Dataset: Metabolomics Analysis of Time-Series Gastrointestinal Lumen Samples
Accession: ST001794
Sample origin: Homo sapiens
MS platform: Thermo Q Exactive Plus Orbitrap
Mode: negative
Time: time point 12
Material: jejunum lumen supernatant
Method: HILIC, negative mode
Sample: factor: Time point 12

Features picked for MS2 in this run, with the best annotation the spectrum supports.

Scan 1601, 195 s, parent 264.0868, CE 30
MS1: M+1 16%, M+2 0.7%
220.097 / 100% "C12H14NO3- (loss of CO2)"
264.087 / 43% "C13H14NO5- precursor"
176.070 / 23% "C10H10NO2- (loss of C3H4O3)"
204.066 / 23%
191.070 / 22% "C11H11O3- (loss of C2H3NO2)"
162.067 / 13% "C10H10O2-•"
149.059 / 9% "C9H9O2- (loss of C4H5NO3)"
175.039 / 8% "C10H7O3- (loss of C3H7NO2)"
176.048 / 7%
190.049 / 7% "C10H8NO3- (loss of C3H6O2)"
214.012 / 6%
Call: Composition C13H14NO5-; not identified further.

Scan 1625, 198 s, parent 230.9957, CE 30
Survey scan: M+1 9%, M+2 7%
151.038 / 100% "C8H7O3- (loss of SO3)"
230.996 / 55% "C8H7O6S- precursor"
107.048 / 7% "C7H7O- (loss of CO5S)"
187.006 / 3%
Call: C8H7O6S-; most likely C8H8O6S as [M-H]-. No structure assigned.
Possible structures for C8H8O6S [M-H]- (probability): 2-[4-(sulfooxy)phenyl]acetic acid, O=C(O)Cc1ccc(OS(=O)(=O)O)cc1, p=20% | 3-Hydroxyphenylaceitic acid sulfate, O=C(O)Cc1cccc(OS(=O)(=O)O)c1, p=4% | not listed, p=76%

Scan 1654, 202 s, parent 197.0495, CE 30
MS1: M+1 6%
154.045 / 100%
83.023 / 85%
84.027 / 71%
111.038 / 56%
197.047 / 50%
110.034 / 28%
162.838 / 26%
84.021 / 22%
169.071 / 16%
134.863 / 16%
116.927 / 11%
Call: No annotation.

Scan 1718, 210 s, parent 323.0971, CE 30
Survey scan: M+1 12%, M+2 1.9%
277.091 / 100% "C11H17O8- (loss of CH2O2)"
199.148 / 31%
131.033 / 11% "C5H7O4- (loss of C7H12O6)"
87.048 / 6%
279.136 / 6%
Call: Composition C12H19O10-; not identified further.

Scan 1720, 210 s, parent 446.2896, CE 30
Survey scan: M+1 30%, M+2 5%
446.289 / 100% "C26H40NO5- precursor"
74.023 / 48% "C2H4NO2-"
402.301 / 2%
Call: C26H40NO5-; most likely C26H41NO5 as [M-H]-. No structure assigned.
Possible structures for C26H41NO5 [M-H]- (probability): 7-oxo-glycolithocholate, CC(CCC(=O)NCC(=O)O)C1CCC2C3C(=O)CC4CC(O)CCC4(C)C3CCC12C, p=20% | CC(CCC(=O)NCC(=O)O)C1CCC2C3CCC4CC(=O)CCC4(C)C3CC(O)C12C (in silico), p=5% | not listed, p=75%

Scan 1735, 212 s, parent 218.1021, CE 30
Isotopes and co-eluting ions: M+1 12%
88.039 / 100% "C3H6NO2- (loss of C6H10O3)"
146.081 / 60% "C6H12NO3- (loss of C3H4O2)"
218.102 / 30% "C9H16NO5- precursor"
71.012 / 10% "C3H3O2- (loss of C6H13NO3)"
71.049 / 4%
64.073 / 2%
Call: Best structure, with high confidence: pantothenic acid, CC(C)(CO)C(O)C(=O)NCCC(=O)O (C9H17NO5, [M-H]-).
Possible structures for C9H17NO5 [M-H]- (probability): pantothenic acid, CC(C)(CO)C(O)C(=O)NCCC(=O)O, p=97% | not listed, p=3%

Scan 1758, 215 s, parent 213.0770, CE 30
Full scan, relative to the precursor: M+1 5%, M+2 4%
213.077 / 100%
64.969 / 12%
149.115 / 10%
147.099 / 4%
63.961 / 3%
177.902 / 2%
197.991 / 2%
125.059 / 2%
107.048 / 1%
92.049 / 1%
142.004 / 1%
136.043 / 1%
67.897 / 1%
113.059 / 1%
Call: Not annotated.

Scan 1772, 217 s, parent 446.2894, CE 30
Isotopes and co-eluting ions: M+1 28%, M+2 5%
446.289 / 100% "C26H40NO5- precursor"
74.023 / 51% "C2H4NO2-"
402.299 / 3% "C25H40NO3- (loss of CO2)"
Call: C26H40NO5-; most likely C26H41NO5 as [M-H]-. No structure assigned.
Possible structures for C26H41NO5 [M-H]- (probability): 7-oxo-glycolithocholate, CC(CCC(=O)NCC(=O)O)C1CCC2C3C(=O)CC4CC(O)CCC4(C)C3CCC12C, p=20% | CC(CCC(=O)NCC(=O)O)C1CCC2C3CCC4CC(=O)CCC4(C)C3CC(O)C12C (in silico), p=5% | not listed, p=75%

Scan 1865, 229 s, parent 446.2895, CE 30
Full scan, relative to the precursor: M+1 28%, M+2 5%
446.289 / 100% "C26H40NO5- precursor"
74.023 / 48% "C2H4NO2-"
402.299 / 2%
Call: C26H40NO5-; most likely C26H41NO5 as [M-H]-. No structure assigned.
Possible structures for C26H41NO5 [M-H]- (probability): 7-oxo-glycolithocholate, CC(CCC(=O)NCC(=O)O)C1CCC2C3C(=O)CC4CC(O)CCC4(C)C3CCC12C, p=20% | CC(CCC(=O)NCC(=O)O)C1CCC2C3CCC4CC(=O)CCC4(C)C3CC(O)C12C (in silico), p=5% | not listed, p=75%

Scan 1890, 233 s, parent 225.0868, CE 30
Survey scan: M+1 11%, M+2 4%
225.087 / 100% "C10H13N2O4- precursor"
181.097 / 66% "C9H13N2O2- (loss of CO2)"
165.066 / 24% "C8H9N2O2- (loss of C2H4O2)"
153.065 / 19% "C7H9N2O2- (loss of C3H4O2)"
71.012 / 10% "C3H3O2- (loss of C7H10N2O2)"
59.012 / 5%
113.070 / 5% "C5H9N2O- (loss of C5H4O3)"
167.045 / 5% "C7H7N2O3- (loss of C3H6O)"
112.039 / 3% "C5H6NO2- (loss of C5H7NO2)"
137.059 / 3% "C8H9O2- (loss of C2H4N2O2)"
67.017 / 3% "C4H3O- (loss of C6H10N2O3)"
82.033 / 3%
Call: Composition C10H13N2O4-; not identified further.

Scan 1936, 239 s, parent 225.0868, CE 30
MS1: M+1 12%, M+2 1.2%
225.087 / 100% "C10H13N2O4- precursor"
181.097 / 62% "C9H13N2O2- (loss of CO2)"
165.065 / 24% "C8H9N2O2- (loss of C2H4O2)"
153.066 / 13% "C7H9N2O2- (loss of C3H4O2)"
167.045 / 9% "C7H7N2O3- (loss of C3H6O)"
113.071 / 8% "C5H9N2O- (loss of C5H4O3)"
71.012 / 8% "C3H3O2- (loss of C7H10N2O2)"
207.076 / 7% "C10H11N2O3- (loss of H2O)"
201.208 / 4%
112.039 / 4% "C5H6NO2- (loss of C5H7NO2)"
67.018 / 3% "C4H3O- (loss of C6H10N2O3)"
59.012 / 3% "C2H3O2- (loss of C8H10N2O2)"
152.057 / 3%
72.089 / 2%
Call: Composition C10H13N2O4-; not identified further. Likely class: Carboxylic acids and derivatives.

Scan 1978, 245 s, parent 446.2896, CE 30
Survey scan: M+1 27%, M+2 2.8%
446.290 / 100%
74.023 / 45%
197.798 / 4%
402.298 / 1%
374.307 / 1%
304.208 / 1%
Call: No confident match or formula.

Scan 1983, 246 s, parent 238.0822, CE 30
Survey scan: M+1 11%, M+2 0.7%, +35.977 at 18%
238.082 / 100% "C10H12N3O4- precursor"
82.028 / 57% "C4H4NO- (loss of C6H8N2O3)"
127.050 / 49% "C5H7N2O2- (loss of C5H5NO2)"
110.023 / 16% "C5H4NO2- (loss of C5H8N2O2)"
167.081 / 15% "C8H11N2O2- (loss of C2HNO2)"
128.034 / 15% "C5H6NO3- (loss of C5H6N2O)"
112.039 / 8% "C5H6NO2- (loss of C5H6N2O2)"
195.076 / 6% "C9H11N2O3- (loss of HNCO)"
126.018 / 5% "C5H4NO3- (loss of C5H8N2O)"
211.071 / 2%
109.039 / 2%
111.055 / 1%
235.014 / 1%
Call: Composition C10H12N3O4-; not identified further.

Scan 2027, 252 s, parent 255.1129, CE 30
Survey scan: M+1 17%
255.113 / 100% "C15H15N2O2- precursor"
212.107 / 27% "C14H14NO- (loss of HNCO)"
240.089 / 25% "C14H12N2O2-•"
226.075 / 6%
159.055 / 3% "C9H7N2O- (loss of C6H8O)"
217.247 / 3%
126.928 / 3%
Call: C15H15N2O2-; most likely C15H16N2O2 as [M-H]-. No structure assigned.

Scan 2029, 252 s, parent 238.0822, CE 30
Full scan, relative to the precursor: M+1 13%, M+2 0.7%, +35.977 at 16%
238.082 / 100% "C10H12N3O4- precursor"
82.028 / 56% "C4H4NO- (loss of C6H8N2O3)"
127.050 / 52% "C5H7N2O2- (loss of C5H5NO2)"
110.023 / 18% "C5H4NO2- (loss of C5H8N2O2)"
128.034 / 15% "C5H6NO3- (loss of C5H6N2O)"
167.081 / 14% "C8H11N2O2- (loss of C2HNO2)"
195.076 / 7% "C9H11N2O3- (loss of HNCO)"
112.039 / 6% "C5H6NO2- (loss of C5H6N2O2)"
126.018 / 5% "C5H4NO3- (loss of C5H8N2O)"
200.841 / 2%
109.039 / 2%
Call: Composition C10H12N3O4-; not identified further.

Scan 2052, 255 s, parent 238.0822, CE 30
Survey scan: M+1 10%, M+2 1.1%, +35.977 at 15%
238.082 / 100% "C10H12N3O4- precursor"
82.028 / 56% "C4H4NO- (loss of C6H8N2O3)"
127.050 / 52% "C5H7N2O2- (loss of C5H5NO2)"
110.023 / 16% "C5H4NO2- (loss of C5H8N2O2)"
128.034 / 14% "C5H6NO3- (loss of C5H6N2O)"
167.081 / 13% "C8H11N2O2- (loss of C2HNO2)"
200.834 / 5%
195.076 / 4% "C9H11N2O3- (loss of HNCO)"
112.039 / 4% "C5H6NO2- (loss of C5H6N2O2)"
182.118 / 3%
Call: Composition C10H12N3O4-; not identified further.

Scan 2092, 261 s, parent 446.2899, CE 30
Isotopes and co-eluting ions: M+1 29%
446.289 / 100% "C26H40NO5- precursor"
74.023 / 57% "C2H4NO2-"
197.798 / 10%
304.203 / 2%
402.298 / 1%
Call: C26H40NO5-; most likely C26H41NO5 as [M-H]-. No structure assigned.
Possible structures for C26H41NO5 [M-H]- (probability): 7-oxo-glycolithocholate, CC(CCC(=O)NCC(=O)O)C1CCC2C3C(=O)CC4CC(O)CCC4(C)C3CCC12C, p=10% | not listed, p=90%

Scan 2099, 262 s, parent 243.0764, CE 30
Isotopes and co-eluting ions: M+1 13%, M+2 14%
142.065 / 100% "C10H8N- (loss of C3H3NO3)"
100.002 / 82% "C3H2NO3- (loss of C10H9N)"
168.044 / 14% "C11H6NO- (loss of C2H5NO2)"
74.023 / 11% "C2H4NO2- (loss of C11H7NO)"
168.975 / 3%
167.860 / 3%
52.017 / 3%
Call: Composition C13H11N2O3-; not identified further.

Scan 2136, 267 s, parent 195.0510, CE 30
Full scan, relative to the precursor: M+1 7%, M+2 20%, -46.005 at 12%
195.051 / 100% "C7H7N4O3- precursor"
180.027 / 39% "C6H4N4O3-•"
160.841 / 8%
110.034 / 1%
137.022 / 1%
132.867 / 1%
Call: Composition C7H7N4O3-; not identified further. Likely class: Imidazopyrimidines.

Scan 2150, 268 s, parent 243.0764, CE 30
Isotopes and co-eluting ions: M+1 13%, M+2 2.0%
142.065 / 100% "C10H8N- (loss of C3H3NO3)"
100.002 / 69% "C3H2NO3- (loss of C10H9N)"
168.044 / 14% "C11H6NO- (loss of C2H5NO2)"
74.023 / 11% "C2H4NO2- (loss of C11H7NO)"
128.083 / 3%
Call: Composition C13H11N2O3-; not identified further.
